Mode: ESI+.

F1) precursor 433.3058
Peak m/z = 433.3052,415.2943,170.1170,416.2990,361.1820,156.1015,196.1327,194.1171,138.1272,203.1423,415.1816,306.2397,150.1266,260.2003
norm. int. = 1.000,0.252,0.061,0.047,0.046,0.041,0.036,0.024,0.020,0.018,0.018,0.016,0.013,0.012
ann = C25H41N2O4+ (precursor),C25H39N2O3+ (H2O lost),C9H16NO2+,-,-,C8H14NO2+,C11H18NO2+,C11H16NO2+,C9H16N+,C14H19O+,-,-,C10H16N+,C17H26NO+ (C8H15NO3 lost)
ID: The ion is C25H41N2O4+. It comes off at 300 s.

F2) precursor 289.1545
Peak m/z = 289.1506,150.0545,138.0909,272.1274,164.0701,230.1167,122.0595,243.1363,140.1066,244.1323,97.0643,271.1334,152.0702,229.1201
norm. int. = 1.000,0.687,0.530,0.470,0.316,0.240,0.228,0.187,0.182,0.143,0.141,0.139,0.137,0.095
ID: Unknown. It comes off at 300 s.

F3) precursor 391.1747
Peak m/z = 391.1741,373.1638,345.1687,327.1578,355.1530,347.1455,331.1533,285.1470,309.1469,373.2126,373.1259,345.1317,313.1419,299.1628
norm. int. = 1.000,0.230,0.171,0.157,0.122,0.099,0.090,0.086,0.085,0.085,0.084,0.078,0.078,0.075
ann = C21H27O7+ (precursor),C21H25O6+ (H2O lost),C20H25O5+ (CH2O2 lost),C20H23O4+ (CH2O2 + H2O lost),C21H23O5+ (2 H2O lost),-,C19H23O5+ (C2H4O2 lost),C18H21O3+ (C3H6O4 lost),C20H21O3+ (CH6O4 lost),-,-,C19H21O6+ (C2H6O lost),C19H21O4+ (C2H6O3 lost),C19H23O3+ (C2H4O4 lost)
ID: C21H27O7+; most likely C21H26O7 as [M+H]+. No structure assigned. It comes off at 308 s.

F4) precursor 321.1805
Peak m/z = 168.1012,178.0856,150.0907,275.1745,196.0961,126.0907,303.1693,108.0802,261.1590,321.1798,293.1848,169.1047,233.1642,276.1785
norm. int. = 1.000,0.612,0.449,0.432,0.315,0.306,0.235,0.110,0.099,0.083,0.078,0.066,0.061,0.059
ann = C9H14NO2+ (C8H11NO2 lost),C10H12NO2+ (C7H13NO2 lost),C9H12NO+ (C8H13NO3 lost),C16H23N2O2+ (CH2O2 lost),C10H14NO3+ (C7H11NO lost),C7H12NO+ (C10H13NO3 lost),C17H23N2O3+ (H2O lost),C7H10N+,C15H21N2O2+ (C2H4O2 lost),C17H25N2O4+ (precursor),C16H25N2O3+ (CO lost),-,C14H21N2O+ (C3H4O3 lost),-
ID: C17H25N2O4+; most likely C17H24N2O4 as [M+H]+. No structure assigned. It comes off at 314 s.

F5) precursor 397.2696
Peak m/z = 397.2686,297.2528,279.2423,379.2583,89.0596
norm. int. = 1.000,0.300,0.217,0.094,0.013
ann = C21H37N2O5+ (precursor),C17H33N2O2+ (C4H4O3 lost),C17H31N2O+ (C4H6O4 lost),C21H35N2O4+ (H2O lost),-
ID: Ion formula probably C21H37N2O5+. It comes off at 317 s.

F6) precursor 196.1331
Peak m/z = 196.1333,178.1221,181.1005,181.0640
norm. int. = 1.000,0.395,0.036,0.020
ann = C11H18NO2+ (precursor),C11H16NO+ (H2O lost),-,-
ID: The ion is C11H18NO2+. It comes off at 320 s.

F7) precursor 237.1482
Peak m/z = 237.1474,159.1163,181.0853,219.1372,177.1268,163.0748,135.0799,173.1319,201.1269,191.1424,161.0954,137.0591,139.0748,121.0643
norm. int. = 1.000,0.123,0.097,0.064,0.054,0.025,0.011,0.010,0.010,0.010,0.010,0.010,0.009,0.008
ann = C14H21O3+ (precursor),C12H15+ (C2H6O3 lost),C10H13O3+ (C4H8 lost),C14H19O2+ (H2O lost),C12H17O+ (C2H4O2 lost),C10H11O2+ (C4H10O lost),C9H11O+ (C5H10O2 lost),C13H17+ (CH2O2 + H2O lost),C14H17O+ (2 H2O lost),C13H19O+ (CH2O2 lost),C11H13O+ (C3H8O2 lost),C8H9O2+ (C6H12O lost),C8H11O2+ (C6H10O lost),C8H9O+ (C6H12O2 lost)
ID: The ion is C14H21O3+. It comes off at 322 s.

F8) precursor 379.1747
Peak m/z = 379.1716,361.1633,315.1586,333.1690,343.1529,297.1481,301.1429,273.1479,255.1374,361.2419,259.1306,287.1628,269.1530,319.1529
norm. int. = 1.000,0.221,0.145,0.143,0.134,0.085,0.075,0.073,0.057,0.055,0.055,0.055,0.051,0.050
ann = C20H27O7+ (precursor),C20H25O6+ (H2O lost),C19H23O4+ (CH2O2 + H2O lost),C19H25O5+ (CH2O2 lost),C20H23O5+ (2 H2O lost),C19H21O3+ (CH6O4 lost),C18H21O4+ (C2H6O3 lost),C17H21O3+ (C3H6O4 lost),C17H19O2+ (C3H8O5 lost),-,-,C18H23O3+ (C2H4O4 lost),C18H21O2+ (C2H6O5 lost),C18H23O5+ (C2H4O2 lost)
ID: C20H27O7+; most likely C20H26O7 as [M+H]+. No structure assigned. It comes off at 332 s.

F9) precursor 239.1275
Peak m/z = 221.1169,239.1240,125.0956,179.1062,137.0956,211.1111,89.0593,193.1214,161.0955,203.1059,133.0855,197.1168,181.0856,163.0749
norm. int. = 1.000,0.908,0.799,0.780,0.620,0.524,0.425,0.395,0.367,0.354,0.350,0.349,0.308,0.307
ann = C13H17O3+ (H2O lost),C13H19O4+ (precursor),C8H13O+ (C5H6O3 lost),C11H15O2+ (C2H4O2 lost),C9H13O+ (C4H6O3 lost),-,C4H9O2+ (C9H10O2 lost),C12H17O2+ (CH2O2 lost),C11H13O+ (C2H6O3 lost),C13H15O2+ (2 H2O lost),C6H13O3+ (C7H6O lost),C11H17O3+ (C2H2O lost),C10H13O3+ (C3H6O lost),C10H11O2+ (C3H8O2 lost)
ID: C13H19O4+; most likely C13H18O4 as [M+H]+. No structure assigned. It comes off at 333 s.

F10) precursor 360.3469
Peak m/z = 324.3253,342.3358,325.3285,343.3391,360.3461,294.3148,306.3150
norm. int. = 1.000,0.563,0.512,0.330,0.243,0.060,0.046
ann = C21H42NO+ (2 H2O lost),C21H44NO2+ (H2O lost),-,-,C21H46NO3+ (precursor),C20H40N+ (CH6O3 lost),C21H40N+ (3 H2O lost)
ID: C21H46NO3+; most likely C21H45NO3 as [M+H]+. No structure assigned. It comes off at 334 s.

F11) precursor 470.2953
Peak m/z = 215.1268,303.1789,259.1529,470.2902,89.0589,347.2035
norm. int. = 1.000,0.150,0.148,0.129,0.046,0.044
ann = C11H19O4+,-,-,C21H44NO10+ (precursor),C4H9O2+,-
ID: C21H44NO10+; most likely C21H40O10 as [M+NH4]+. No structure assigned. It comes off at 344 s.
Possible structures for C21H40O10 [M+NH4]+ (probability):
- 21% O=C(O)CCCCCCCC(=O)OCCOCCOCCOCCOCCOCCO (in silico)
- 79% something else

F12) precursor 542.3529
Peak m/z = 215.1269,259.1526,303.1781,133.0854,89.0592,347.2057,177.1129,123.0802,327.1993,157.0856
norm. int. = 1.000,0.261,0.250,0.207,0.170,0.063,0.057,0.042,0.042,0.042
ann = C11H19O4+,C13H23O5+,-,C6H13O3+,C4H9O2+,-,-,C8H11O+,C14H31O8+,C8H13O3+
ID: C25H52NO11+; most likely C25H48O11 as [M+NH4]+. No structure assigned. It comes off at 351 s.

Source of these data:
Source given for the study: environmental samples
Acquired on: LTQ Orbitrap Elite
Site: Border Field
Setting: surf zone
Latitude and longitude as deposited: 32.54 N, 117.13 W
Method: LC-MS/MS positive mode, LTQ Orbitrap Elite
Material: seawater or river water
Extract: PPL solid-phase extraction
Project: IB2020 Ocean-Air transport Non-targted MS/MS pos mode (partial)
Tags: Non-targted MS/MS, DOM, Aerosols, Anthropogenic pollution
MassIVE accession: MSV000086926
